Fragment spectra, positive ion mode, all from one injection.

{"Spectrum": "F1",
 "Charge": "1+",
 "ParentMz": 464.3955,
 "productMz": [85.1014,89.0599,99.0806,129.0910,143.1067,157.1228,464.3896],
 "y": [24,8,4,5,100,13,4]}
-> Likely formula C25H50O6 ([M+NH4]+, ion C25H54NO6+). Class: Fatty Acyls. Confidence 0.96. RT = 11.7 min.
Peak assignments: 464.3896: C25H54NO6+ (precursor); 157.1228: C9H17O2+; 143.1067: C8H15O2+; 129.0910: C7H13O2+; 85.1014: C6H13+

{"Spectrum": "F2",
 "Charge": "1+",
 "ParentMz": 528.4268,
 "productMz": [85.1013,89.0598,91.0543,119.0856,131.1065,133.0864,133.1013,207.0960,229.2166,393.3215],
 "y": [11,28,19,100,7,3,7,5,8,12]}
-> Ion formula probably C30H58NO6+. Confidence 0.86. RT = 11.7 min.
Peak assignments: 393.3215: C21H45O6+; 229.2166: C14H29O2+; 133.1013: C10H13+; 131.1065: C7H15O2+; 119.0856: C9H11+; 91.0543: C7H7+; 85.1013: C6H13+

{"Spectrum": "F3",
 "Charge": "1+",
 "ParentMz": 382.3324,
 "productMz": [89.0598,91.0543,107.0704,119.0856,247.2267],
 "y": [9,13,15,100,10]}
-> Ion formula probably C23H44NO3+. Confidence 0.88. RT = 11.7 min.
Peak assignments: 247.2267: C14H31O3+; 119.0856: C9H11+; 107.0704: C4H11O3+; 91.0543: C7H7+

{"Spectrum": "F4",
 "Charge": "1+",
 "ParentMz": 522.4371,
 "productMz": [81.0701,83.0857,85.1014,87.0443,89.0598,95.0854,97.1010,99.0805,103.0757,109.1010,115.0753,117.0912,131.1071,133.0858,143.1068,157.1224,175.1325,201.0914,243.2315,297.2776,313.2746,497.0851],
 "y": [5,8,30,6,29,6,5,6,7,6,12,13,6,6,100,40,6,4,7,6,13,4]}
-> Likely formula C28H56O7 ([M+NH4]+, ion C28H60NO7+). Confidence 0.97. RT = 11.9 min.
Peak assignments: 243.2315: C15H31O2+; 175.1325: C9H19O3+; 157.1224: C9H17O2+; 143.1068: C8H15O2+; 131.1071: C7H15O2+; 117.0912: C6H13O2+; 115.0753: C6H11O2+; 109.1010: C8H13+; 103.0757: C5H11O2+; 99.0805: C6H11O+; 97.1010: C7H13+; 95.0854: C7H11+; 87.0443: C4H7O2+; 85.1014: C6H13+; 83.0857: C6H11+; 81.0701: C6H9+

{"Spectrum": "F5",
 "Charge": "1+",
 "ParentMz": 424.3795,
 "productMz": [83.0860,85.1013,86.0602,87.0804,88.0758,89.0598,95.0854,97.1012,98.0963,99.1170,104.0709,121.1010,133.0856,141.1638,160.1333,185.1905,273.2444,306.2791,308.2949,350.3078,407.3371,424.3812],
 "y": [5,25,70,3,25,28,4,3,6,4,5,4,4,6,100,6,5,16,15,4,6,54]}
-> Likely formula C26H49NO3 ([M+H]+, ion C26H50NO3+). Confidence 0.71. RT = 12.1 min.
Peak assignments: 424.3812: C26H50NO3+ (precursor); 308.2949: C20H38NO+; 306.2791: C20H36NO+; 185.1905: C12H25O+; 160.1333: C8H18NO2+; 141.1638: C10H21+; 104.0709: C4H10NO2+; 99.1170: C7H15+; 98.0963: C6H12N+; 88.0758: C4H10NO+; 86.0602: C4H8NO+; 85.1013: C6H13+; 83.0860: C6H11+

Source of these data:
Source given for the study: environmental samples
MS platform: Q Exactive
Preparation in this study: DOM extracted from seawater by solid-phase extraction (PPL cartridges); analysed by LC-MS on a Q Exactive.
Sample: method: Q Exactive LC-MS; extract: solid-phase extraction (PPL); setting: coral reef; material: coral reef seawater dissolved organic matter
Study: DOM - Curacao Coral Reef
